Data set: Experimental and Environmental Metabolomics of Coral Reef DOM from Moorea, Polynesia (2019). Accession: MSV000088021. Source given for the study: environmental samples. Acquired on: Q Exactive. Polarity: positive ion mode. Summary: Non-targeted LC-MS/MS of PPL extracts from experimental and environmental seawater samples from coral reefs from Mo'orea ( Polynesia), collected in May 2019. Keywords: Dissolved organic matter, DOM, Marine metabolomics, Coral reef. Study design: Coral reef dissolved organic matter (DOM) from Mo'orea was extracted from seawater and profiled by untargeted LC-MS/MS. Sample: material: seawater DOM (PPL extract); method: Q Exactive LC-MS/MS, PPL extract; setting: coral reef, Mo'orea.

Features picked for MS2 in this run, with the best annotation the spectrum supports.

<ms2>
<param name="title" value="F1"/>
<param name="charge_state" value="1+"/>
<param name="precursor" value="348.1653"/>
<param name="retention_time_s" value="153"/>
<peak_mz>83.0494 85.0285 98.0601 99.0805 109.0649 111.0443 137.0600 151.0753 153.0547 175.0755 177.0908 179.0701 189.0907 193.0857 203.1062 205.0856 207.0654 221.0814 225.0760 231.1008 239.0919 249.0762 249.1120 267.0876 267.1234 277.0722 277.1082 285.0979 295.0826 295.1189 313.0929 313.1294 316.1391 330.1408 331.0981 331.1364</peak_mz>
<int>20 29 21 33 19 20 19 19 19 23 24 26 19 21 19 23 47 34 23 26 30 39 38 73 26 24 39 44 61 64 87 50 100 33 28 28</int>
<annotation>"C5H7O+" "C4H5O2+" "" "C6H11O+" "C7H9O+" "C6H7O2+" "C8H9O2+" "C9H11O2+" "C8H9O3+" "C11H11O2+" "C11H13O2+" "C10H11O3+" "C12H13O2+" "" "C13H15O2+" "C12H13O3+" "" "C12H13O4+" "" "" "C12H15O5+" "C13H13O5+ (C2H13NO3 lost)" "C14H17O4+ (CH9NO4 lost)" "" "C14H19O5+ (CH7NO3 lost)" "" "C15H17O5+ (H9NO3 lost)" "C13H17O7+ (C2H9NO lost)" "" "" "" "C15H21O7+ (H2O + NH3 lost)" "C14H22NO7+ (CH4O lost)" "" "" ""</annotation>
</ms2>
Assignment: Ion formula C15H26NO8+; adduct and structure open. Confidence 0.94.

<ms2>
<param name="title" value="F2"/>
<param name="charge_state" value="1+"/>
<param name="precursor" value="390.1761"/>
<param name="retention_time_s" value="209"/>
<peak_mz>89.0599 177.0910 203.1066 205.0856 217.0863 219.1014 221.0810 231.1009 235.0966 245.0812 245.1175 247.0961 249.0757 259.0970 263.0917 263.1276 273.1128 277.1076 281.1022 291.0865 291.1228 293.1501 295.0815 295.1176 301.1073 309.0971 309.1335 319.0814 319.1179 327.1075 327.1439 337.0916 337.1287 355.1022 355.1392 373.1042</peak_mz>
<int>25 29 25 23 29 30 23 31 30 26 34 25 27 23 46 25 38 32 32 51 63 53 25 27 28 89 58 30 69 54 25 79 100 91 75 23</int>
<annotation>"C4H9O2+" "C11H13O2+" "C13H15O2+" "C12H13O3+" "" "" "" "C14H15O3+" "" "C14H13O4+" "C15H17O3+" "C14H15O4+" "" "C15H15O4+" "C14H15O5+" "C15H19O4+" "C16H17O4+" "C15H17O5+" "C14H17O6+" "C15H15O6+ (C2H13NO3 lost)" "C16H19O5+ (CH9NO4 lost)" "" "C14H15O7+ (C3H13NO2 lost)" "C15H19O6+ (C2H9NO3 lost)" "C17H17O5+ (H11NO4 lost)" "C15H17O7+ (C2H11NO2 lost)" "C16H21O6+ (CH7NO3 lost)" "" "C17H19O6+ (H9NO3 lost)" "C15H19O8+ (C2H9NO lost)" "C16H23O7+ (CH5NO2 lost)" "" "C17H21O7+ (2 H2O + NH3 lost)" "" "C17H23O8+ (H2O + NH3 lost)" ""</annotation>
</ms2>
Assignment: Likely formula C17H24O9 ([M+NH4]+, ion C17H28NO9+). Confidence 0.97.

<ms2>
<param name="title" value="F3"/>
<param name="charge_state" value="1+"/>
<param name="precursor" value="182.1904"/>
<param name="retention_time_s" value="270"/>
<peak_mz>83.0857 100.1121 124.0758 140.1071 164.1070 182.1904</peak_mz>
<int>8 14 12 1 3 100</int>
<annotation>"C6H11+ (C6H13N lost)" "C6H14N+ (C6H10 lost)" "" "" "" "C12H24N+ precursor"</annotation>
</ms2>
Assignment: Ion formula C12H24N+; adduct and structure open. Confidence 0.99.

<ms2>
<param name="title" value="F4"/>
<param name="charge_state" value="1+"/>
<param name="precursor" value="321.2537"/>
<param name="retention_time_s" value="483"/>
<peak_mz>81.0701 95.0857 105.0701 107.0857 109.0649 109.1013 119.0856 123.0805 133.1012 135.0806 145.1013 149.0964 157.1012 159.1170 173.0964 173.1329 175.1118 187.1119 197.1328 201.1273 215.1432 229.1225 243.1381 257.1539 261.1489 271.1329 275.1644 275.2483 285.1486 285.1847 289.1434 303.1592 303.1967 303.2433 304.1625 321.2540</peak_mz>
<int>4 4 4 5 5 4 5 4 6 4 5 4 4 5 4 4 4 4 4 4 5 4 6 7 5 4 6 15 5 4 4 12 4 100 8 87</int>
<annotation>"C6H9+" "" "" "C8H11+" "C7H9O+" "" "C9H11+" "" "C10H13+" "C9H11O+" "C11H13+" "" "C12H13+" "C12H15+" "" "" "" "" "" "" "" "" "" "" "" "" "" "C18H31N2+ (CH2O2 lost)" "" "" "" "" "" "C19H31N2O+ (H2O lost)" "" "C19H33N2O2+ precursor"</annotation>
</ms2>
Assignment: Ion formula C19H33N2O2+; adduct and structure open. Confidence 0.99.

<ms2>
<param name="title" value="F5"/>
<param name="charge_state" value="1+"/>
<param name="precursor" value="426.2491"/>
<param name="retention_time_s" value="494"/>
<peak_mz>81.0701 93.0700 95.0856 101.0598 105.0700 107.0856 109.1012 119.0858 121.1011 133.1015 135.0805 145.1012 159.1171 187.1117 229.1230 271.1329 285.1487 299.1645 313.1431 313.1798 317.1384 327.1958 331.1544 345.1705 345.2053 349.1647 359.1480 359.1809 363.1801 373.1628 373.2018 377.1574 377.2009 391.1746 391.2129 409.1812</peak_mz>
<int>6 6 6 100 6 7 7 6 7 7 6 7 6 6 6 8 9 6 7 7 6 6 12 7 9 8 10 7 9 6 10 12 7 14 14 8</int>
<annotation>"C6H9+" "C7H9+" "C7H11+" "C5H9O2+" "C8H9+" "C8H11+" "C8H13+" "C9H11+" "C9H13+" "C10H13+" "C9H11O+" "C11H13+" "C12H15+" "C13H15O+" "C15H17O2+" "" "" "C19H23O3+" "C19H21O4+" "C20H25O3+" "" "C21H27O3+ (CH9NO4 lost)" "C19H23O5+ (C3H13NO2 lost)" "C20H25O5+ (C2H11NO2 lost)" "C21H29O4+ (CH7NO3 lost)" "C19H25O6+ (C3H11NO lost)" "" "" "C20H27O6+ (C2H9NO lost)" "" "C22H29O5+ (2 H2O + NH3 lost)" "" "" "" "C22H31O6+ (H2O + NH3 lost)" ""</annotation>
</ms2>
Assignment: Likely formula C22H32O7 ([M+NH4]+, ion C22H36NO7+). Confidence 0.95.

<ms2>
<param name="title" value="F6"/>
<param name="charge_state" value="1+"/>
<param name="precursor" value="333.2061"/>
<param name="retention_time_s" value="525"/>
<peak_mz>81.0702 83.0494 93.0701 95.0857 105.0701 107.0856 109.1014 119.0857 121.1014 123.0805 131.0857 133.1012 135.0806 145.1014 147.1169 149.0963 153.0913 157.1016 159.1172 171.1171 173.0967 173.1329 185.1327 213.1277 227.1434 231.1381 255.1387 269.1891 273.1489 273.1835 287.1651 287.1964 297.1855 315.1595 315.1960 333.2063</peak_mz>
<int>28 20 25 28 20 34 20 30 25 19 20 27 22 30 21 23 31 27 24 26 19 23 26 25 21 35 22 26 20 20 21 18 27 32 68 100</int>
<annotation>"C6H9+" "" "C7H9+" "C7H11+" "C8H9+" "C8H11+" "C8H13+" "C9H11+" "C9H13+" "" "C10H11+" "C10H13+" "C9H11O+" "C11H13+" "C11H15+" "" "C9H13O2+" "C12H13+" "C12H15+" "C13H15+" "" "C13H17+" "C14H17+" "C15H17O+" "C16H19O+" "C15H19O2+" "C17H19O2+ (C3H10O2 lost)" "" "C17H21O3+ (C3H8O lost)" "" "" "" "C20H25O2+ (2 H2O lost)" "" "C20H27O3+ (H2O lost)" "C20H29O4+ precursor"</annotation>
</ms2>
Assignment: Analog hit: 7-hydroxy-10-(hydroxymethyl)-4,8,11,15-tetramethylbicyclo[11.2.0]pentadeca-4,8,14-trien-6-one | CC1=CC(=O)C(O)C(C)=CC(CO)C(C)CC2C=C(C)C2CC1 | [M+H-H2O]+ | delta +31.9898 | +O2. Ion formula C20H29O4+. The scaffold is a hypothesis.

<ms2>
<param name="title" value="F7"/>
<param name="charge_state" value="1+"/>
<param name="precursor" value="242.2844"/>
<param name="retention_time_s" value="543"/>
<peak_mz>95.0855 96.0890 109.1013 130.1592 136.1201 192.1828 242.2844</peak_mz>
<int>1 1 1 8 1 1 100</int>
<annotation>"" "" "" "C8H20N+" "" "" "C16H36N+ precursor"</annotation>
</ms2>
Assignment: Ion formula C16H36N+; adduct and structure open. Likely class: Organonitrogen compounds. Confidence 0.99.

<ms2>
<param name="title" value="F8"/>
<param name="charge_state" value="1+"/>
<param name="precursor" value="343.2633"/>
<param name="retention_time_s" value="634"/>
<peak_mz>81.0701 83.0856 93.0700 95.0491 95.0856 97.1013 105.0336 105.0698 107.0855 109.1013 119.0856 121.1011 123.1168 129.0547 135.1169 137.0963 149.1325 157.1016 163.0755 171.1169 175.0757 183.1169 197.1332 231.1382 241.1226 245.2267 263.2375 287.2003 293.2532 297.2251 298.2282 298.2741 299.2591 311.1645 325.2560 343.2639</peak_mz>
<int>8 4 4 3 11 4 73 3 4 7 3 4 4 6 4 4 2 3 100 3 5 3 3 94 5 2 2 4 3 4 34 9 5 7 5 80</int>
<annotation>"C6H9+" "C6H11+" "" "" "C7H11+" "" "C7H5O+" "" "C8H11+" "C8H13+" "" "C9H13+" "C9H15+" "" "C10H15+" "C9H13O+" "" "" "C10H11O2+" "" "C11H11O2+" "" "" "C15H19O2+" "" "" "" "C19H27O2+ (C4H8 lost)" "" "" "" "" "" "" "" "C23H35O2+ precursor"</annotation>
</ms2>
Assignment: Ion formula C23H35O2+; adduct and structure open. Confidence 0.98.

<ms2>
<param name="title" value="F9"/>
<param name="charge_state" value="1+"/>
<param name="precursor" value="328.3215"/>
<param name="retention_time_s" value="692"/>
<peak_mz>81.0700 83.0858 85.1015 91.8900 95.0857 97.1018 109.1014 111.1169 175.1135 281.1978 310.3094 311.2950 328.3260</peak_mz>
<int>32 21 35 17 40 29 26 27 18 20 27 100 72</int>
<annotation>"C6H9+" "C6H11+" "C6H13+" "" "C7H11+" "C7H13+" "C8H13+" "C8H15+" "" "" "" "C20H39O2+ (NH3 lost)" ""</annotation>
</ms2>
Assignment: Ion formula C20H42NO2+; adduct and structure open. Likely class: Organonitrogen compounds. Confidence 1.00.

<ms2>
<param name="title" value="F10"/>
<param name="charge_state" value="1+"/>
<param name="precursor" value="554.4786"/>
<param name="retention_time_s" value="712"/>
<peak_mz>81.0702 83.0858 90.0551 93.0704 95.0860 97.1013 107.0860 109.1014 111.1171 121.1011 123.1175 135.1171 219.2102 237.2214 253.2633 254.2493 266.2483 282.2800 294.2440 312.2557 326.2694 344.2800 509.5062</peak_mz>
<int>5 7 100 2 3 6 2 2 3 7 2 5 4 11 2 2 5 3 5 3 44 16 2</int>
<annotation>"C6H9+" "C6H11+" "C3H8NO2+" "" "" "C7H13+" "" "" "" "C9H13+" "" "C10H15+" "C16H27+" "C16H29O+" "" "" "C17H32NO+" "" "C18H32NO2+" "" "C19H36NO3+" "C19H38NO4+" ""</annotation>
</ms2>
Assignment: Likely formula C33H63NO5 ([M+H]+, ion C33H64NO5+). Likely class: Carboxylic acids and derivatives. Confidence 0.99.
